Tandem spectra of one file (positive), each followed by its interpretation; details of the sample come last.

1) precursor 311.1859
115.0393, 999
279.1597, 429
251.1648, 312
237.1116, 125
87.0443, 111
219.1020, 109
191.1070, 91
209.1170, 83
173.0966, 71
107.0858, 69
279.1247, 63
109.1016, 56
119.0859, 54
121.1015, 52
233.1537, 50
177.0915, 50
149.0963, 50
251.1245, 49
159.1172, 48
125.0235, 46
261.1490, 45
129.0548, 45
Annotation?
Ion formula C17H27O5+; adduct and structure open. It comes off at 9.0 min.
Peaks: 279.1597 C16H23O4+ loss of CH4O; 261.1490 C16H21O3+ loss of CH6O2; 251.1648 C15H23O3+ loss of C2H4O2; 237.1116 C13H17O4+ loss of C4H10O; 233.1537 C15H21O2+ loss of C2H6O3; 209.1170 C12H17O3+; 191.1070 C12H15O2+; 177.0915 C11H13O2+; 159.1172 C12H15+; 149.0963 C10H13O+; 129.0548 C6H9O3+; 125.0235 C6H5O3+; 121.1015 C9H13+; 119.0859 C9H11+; 115.0393 C5H7O3+; 109.1016 C8H13+; 107.0858 C8H11+; 87.0443 C4H7O2+

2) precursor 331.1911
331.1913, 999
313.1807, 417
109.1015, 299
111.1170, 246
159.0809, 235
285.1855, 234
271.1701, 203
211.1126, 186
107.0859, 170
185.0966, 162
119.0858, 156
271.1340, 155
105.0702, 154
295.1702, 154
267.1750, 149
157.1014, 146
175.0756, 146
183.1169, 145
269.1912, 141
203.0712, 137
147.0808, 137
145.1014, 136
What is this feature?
Ion formula C20H27O4+; adduct and structure open. It comes off at 9.0 min.
Peaks: 331.1913 C20H27O4+ (precursor); 313.1807 C20H25O3+ loss of H2O; 295.1702 C20H23O2+ loss of 2 H2O; 285.1855 C19H25O2+ loss of CH2O2; 271.1701 C18H23O2+ loss of C2H4O2; 271.1340 C17H19O3+ loss of C3H8O; 269.1912 C19H25O+ loss of CH2O3; 267.1750 C19H23O+ loss of CH2O2 + H2O; 211.1126 C15H15O+; 203.0712 C12H11O3+; 185.0966 C13H13O+; 183.1169 C14H15+; 175.0756 C11H11O2+; 159.0809 C11H11O+; 157.1014 C12H13+; 147.0808 C10H11O+; 145.1014 C11H13+; 119.0858 C9H11+; 111.1170 C8H15+; 109.1015 C8H13+; 107.0859 C8H11+; 105.0702 C8H9+

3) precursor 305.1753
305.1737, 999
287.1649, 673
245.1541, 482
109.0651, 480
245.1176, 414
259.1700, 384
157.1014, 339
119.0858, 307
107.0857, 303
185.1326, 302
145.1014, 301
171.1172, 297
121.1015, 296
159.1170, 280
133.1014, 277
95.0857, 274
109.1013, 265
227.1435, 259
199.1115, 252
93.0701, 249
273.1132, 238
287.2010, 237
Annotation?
Ion formula C18H25O4+; adduct and structure open. It comes off at 9.0 min.
Peaks: 305.1737 C18H25O4+ (precursor); 287.1649 C18H23O3+ loss of H2O; 259.1700 C17H23O2+ loss of CH2O2; 245.1541 C16H21O2+ loss of C2H4O2; 245.1176 C15H17O3+ loss of C3H8O; 227.1435 C16H19O+ loss of C2H6O3; 199.1115 C14H15O+; 185.1326 C14H17+; 171.1172 C13H15+; 159.1170 C12H15+; 157.1014 C12H13+; 145.1014 C11H13+; 133.1014 C10H13+; 121.1015 C9H13+; 119.0858 C9H11+; 109.1013 C8H13+; 109.0651 C7H9O+; 107.0857 C8H11+; 95.0857 C7H11+; 93.0701 C7H9+

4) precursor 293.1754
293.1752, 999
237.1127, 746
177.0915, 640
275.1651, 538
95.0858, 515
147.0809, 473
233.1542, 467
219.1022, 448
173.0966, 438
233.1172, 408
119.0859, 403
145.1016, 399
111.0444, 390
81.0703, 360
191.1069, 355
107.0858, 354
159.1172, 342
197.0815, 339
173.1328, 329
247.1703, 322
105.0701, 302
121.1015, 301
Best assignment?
Ion formula C17H25O4+; adduct and structure open. It comes off at 9.0 min.
Peaks: 293.1752 C17H25O4+ (precursor); 275.1651 C17H23O3+ loss of H2O; 247.1703 C16H23O2+ loss of CH2O2; 237.1127 C13H17O4+ loss of C4H8; 233.1542 C15H21O2+ loss of C2H4O2; 233.1172 C14H17O3+ loss of C3H8O; 219.1022 C13H15O3+ loss of C4H10O; 197.0815 C10H13O4+ loss of C7H12; 191.1069 C12H15O2+; 177.0915 C11H13O2+; 173.1328 C13H17+; 173.0966 C12H13O+; 159.1172 C12H15+; 147.0809 C10H11O+; 145.1016 C11H13+; 121.1015 C9H13+; 119.0859 C9H11+; 111.0444 C6H7O2+; 107.0858 C8H11+; 105.0701 C8H9+; 95.0858 C7H11+; 81.0703 C6H9+

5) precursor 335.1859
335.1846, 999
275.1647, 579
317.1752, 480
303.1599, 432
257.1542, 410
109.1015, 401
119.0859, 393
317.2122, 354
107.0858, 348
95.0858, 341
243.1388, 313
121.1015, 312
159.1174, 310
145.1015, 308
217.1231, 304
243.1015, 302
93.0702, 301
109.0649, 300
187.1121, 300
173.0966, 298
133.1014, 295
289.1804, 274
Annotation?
Ion formula C19H27O5+; adduct and structure open. It comes off at 9.0 min.
Peaks: 335.1846 C19H27O5+ (precursor); 317.1752 C19H25O4+ loss of H2O; 303.1599 C18H23O4+ loss of CH4O; 289.1804 C18H25O3+ loss of CH2O2; 275.1647 C17H23O3+ loss of C2H4O2; 257.1542 C17H21O2+ loss of C2H6O3; 243.1388 C16H19O2+ loss of C3H8O3; 217.1231 C14H17O2+; 187.1121 C13H15O+; 173.0966 C12H13O+; 159.1174 C12H15+; 145.1015 C11H13+; 133.1014 C10H13+; 121.1015 C9H13+; 119.0859 C9H11+; 109.1015 C8H13+; 109.0649 C7H9O+; 107.0858 C8H11+; 95.0858 C7H11+; 93.0702 C7H9+

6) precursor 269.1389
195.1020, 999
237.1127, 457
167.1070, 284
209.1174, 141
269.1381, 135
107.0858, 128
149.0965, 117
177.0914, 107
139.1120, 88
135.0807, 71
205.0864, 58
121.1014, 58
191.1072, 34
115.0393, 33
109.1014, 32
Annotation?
C14H21O5+; most likely C14H20O5 as [M+H]+. No structure assigned. It comes off at 9.0 min.
Peaks: 269.1381 C14H21O5+ (precursor); 237.1127 C13H17O4+ loss of CH4O; 209.1174 C12H17O3+ loss of C2H4O2; 205.0864 C12H13O3+ loss of C2H8O2; 195.1020 C11H15O3+ loss of C3H6O2; 177.0914 C11H13O2+ loss of C3H8O3; 167.1070 C10H15O2+; 149.0965 C10H13O+; 139.1120 C9H15O+; 135.0807 C9H11O+; 121.1014 C9H13+; 107.0858 C8H11+

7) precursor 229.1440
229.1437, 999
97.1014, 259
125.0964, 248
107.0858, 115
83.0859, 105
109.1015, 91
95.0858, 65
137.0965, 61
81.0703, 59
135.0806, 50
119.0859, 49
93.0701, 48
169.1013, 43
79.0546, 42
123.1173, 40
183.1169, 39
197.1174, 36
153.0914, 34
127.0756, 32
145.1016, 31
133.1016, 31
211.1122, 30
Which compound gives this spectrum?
Ion formula C12H21O4+; adduct and structure open. It comes off at 9.1 min.
Peaks: 229.1437 C12H21O4+ (precursor); 197.1174 C11H17O3+ loss of CH4O; 153.0914 C9H13O2+ loss of C3H8O2; 145.1016 C11H13+ loss of CH8O4; 137.0965 C9H13O+ loss of C3H8O3; 135.0806 C9H11O+ loss of C3H10O3; 133.1016 C10H13+ loss of C2H8O4; 127.0756 C7H11O2+; 125.0964 C8H13O+; 123.1173 C9H15+; 119.0859 C9H11+; 109.1015 C8H13+; 107.0858 C8H11+; 97.1014 C7H13+; 95.0858 C7H11+; 93.0701 C7H9+; 83.0859 C6H11+; 81.0703 C6H9+; 79.0546 C6H7+

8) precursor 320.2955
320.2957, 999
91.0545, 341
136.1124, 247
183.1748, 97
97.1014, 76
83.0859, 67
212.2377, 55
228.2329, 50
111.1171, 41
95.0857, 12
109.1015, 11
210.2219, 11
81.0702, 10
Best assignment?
C21H38NO+; most likely C21H38NO as [M]+. No structure assigned. Class: Benzene and substituted derivatives. It comes off at 9.1 min.
Peaks: 320.2957 C21H38NO+ (precursor); 228.2329 C14H30NO+ loss of C7H8; 212.2377 C14H30N+; 183.1748 C12H23O+; 136.1124 C9H14N+; 111.1171 C8H15+; 97.1014 C7H13+; 91.0545 C7H7+; 83.0859 C6H11+

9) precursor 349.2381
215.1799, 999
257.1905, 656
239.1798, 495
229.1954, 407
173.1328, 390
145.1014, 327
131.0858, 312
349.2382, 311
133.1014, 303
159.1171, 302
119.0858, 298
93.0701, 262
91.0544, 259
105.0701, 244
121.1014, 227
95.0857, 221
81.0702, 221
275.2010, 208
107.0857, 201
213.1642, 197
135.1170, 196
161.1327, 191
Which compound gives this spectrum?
Ion formula C21H33O4+; adduct and structure open. It comes off at 9.1 min.
Peaks: 349.2382 C21H33O4+ (precursor); 275.2010 C18H27O2+ loss of C3H6O2; 257.1905 C18H25O+ loss of C3H8O3; 239.1798 C18H23+; 229.1954 C17H25+; 215.1799 C16H23+; 213.1642 C16H21+; 173.1328 C13H17+; 161.1327 C12H17+; 159.1171 C12H15+; 145.1014 C11H13+; 135.1170 C10H15+; 133.1014 C10H13+; 131.0858 C10H11+; 121.1014 C9H13+; 119.0858 C9H11+; 107.0857 C8H11+; 105.0701 C8H9+; 95.0857 C7H11+; 93.0701 C7H9+; 91.0544 C7H7+; 81.0702 C6H9+

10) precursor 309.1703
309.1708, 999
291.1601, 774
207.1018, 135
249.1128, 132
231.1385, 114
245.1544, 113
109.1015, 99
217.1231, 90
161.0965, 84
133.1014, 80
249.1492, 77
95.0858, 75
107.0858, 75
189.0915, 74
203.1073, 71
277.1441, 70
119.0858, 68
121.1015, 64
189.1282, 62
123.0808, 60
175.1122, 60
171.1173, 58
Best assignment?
C17H25O5+; most likely C17H24O5 as [M+H]+. No structure assigned. It comes off at 9.2 min.
Peaks: 309.1708 C17H25O5+ (precursor); 291.1601 C17H23O4+ loss of H2O; 277.1441 C16H21O4+ loss of CH4O; 249.1492 C15H21O3+ loss of C2H4O2; 249.1128 C14H17O4+ loss of C3H8O; 245.1544 C16H21O2+ loss of CH2O2 + H2O; 231.1385 C15H19O2+ loss of C2H6O3; 217.1231 C14H17O2+ loss of C3H8O3; 207.1018 C12H15O3+; 203.1073 C13H15O2+; 189.1282 C13H17O+; 189.0915 C12H13O2+; 175.1122 C12H15O+; 171.1173 C13H15+; 161.0965 C11H13O+; 133.1014 C10H13+; 123.0808 C8H11O+; 121.1015 C9H13+; 119.0858 C9H11+; 109.1015 C8H13+; 107.0858 C8H11+; 95.0858 C7H11+

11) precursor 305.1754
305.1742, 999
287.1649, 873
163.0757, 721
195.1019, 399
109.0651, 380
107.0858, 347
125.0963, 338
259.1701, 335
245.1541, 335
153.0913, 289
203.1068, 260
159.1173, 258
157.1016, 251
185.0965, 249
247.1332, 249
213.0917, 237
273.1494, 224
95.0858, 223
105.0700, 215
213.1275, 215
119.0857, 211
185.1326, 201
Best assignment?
Ion formula C18H25O4+; adduct and structure open. It comes off at 9.2 min.
Peaks: 305.1742 C18H25O4+ (precursor); 287.1649 C18H23O3+ loss of H2O; 273.1494 C17H21O3+ loss of CH4O; 259.1701 C17H23O2+ loss of CH2O2; 247.1332 C15H19O3+ loss of C3H6O; 245.1541 C16H21O2+ loss of C2H4O2; 213.1275 C15H17O+ loss of C3H8O3; 203.1068 C13H15O2+; 195.1019 C11H15O3+; 185.1326 C14H17+; 185.0965 C13H13O+; 163.0757 C10H11O2+; 159.1173 C12H15+; 157.1016 C12H13+; 153.0913 C9H13O2+; 125.0963 C8H13O+; 119.0857 C9H11+; 109.0651 C7H9O+; 107.0858 C8H11+; 105.0700 C8H9+; 95.0858 C7H11+

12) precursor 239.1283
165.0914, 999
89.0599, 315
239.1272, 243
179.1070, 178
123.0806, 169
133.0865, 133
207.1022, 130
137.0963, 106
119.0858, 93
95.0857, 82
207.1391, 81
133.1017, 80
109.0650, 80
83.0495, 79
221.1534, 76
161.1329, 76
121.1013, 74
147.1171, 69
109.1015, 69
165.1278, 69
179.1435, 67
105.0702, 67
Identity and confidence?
C13H19O4+; most likely C13H18O4 as [M+H]+. No structure assigned. It comes off at 9.2 min.
Peaks: 239.1272 C13H19O4+ (precursor); 207.1022 C12H15O3+ loss of CH4O; 179.1070 C11H15O2+ loss of C2H4O2; 165.1278 C11H17O+ loss of C2H2O3; 165.0914 C10H13O2+ loss of C3H6O2; 161.1329 C12H17+ loss of CH2O4; 147.1171 C11H15+ loss of C2H4O4; 137.0963 C9H13O+; 133.1017 C10H13+; 133.0865 C6H13O3+; 123.0806 C8H11O+; 121.1013 C9H13+; 119.0858 C9H11+; 109.1015 C8H13+; 109.0650 C7H9O+; 105.0702 C8H9+; 95.0857 C7H11+; 89.0599 C4H9O2+; 83.0495 C5H7O+

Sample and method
Source given for the study: environmental samples
Acquired on: Q Exactive
Preparation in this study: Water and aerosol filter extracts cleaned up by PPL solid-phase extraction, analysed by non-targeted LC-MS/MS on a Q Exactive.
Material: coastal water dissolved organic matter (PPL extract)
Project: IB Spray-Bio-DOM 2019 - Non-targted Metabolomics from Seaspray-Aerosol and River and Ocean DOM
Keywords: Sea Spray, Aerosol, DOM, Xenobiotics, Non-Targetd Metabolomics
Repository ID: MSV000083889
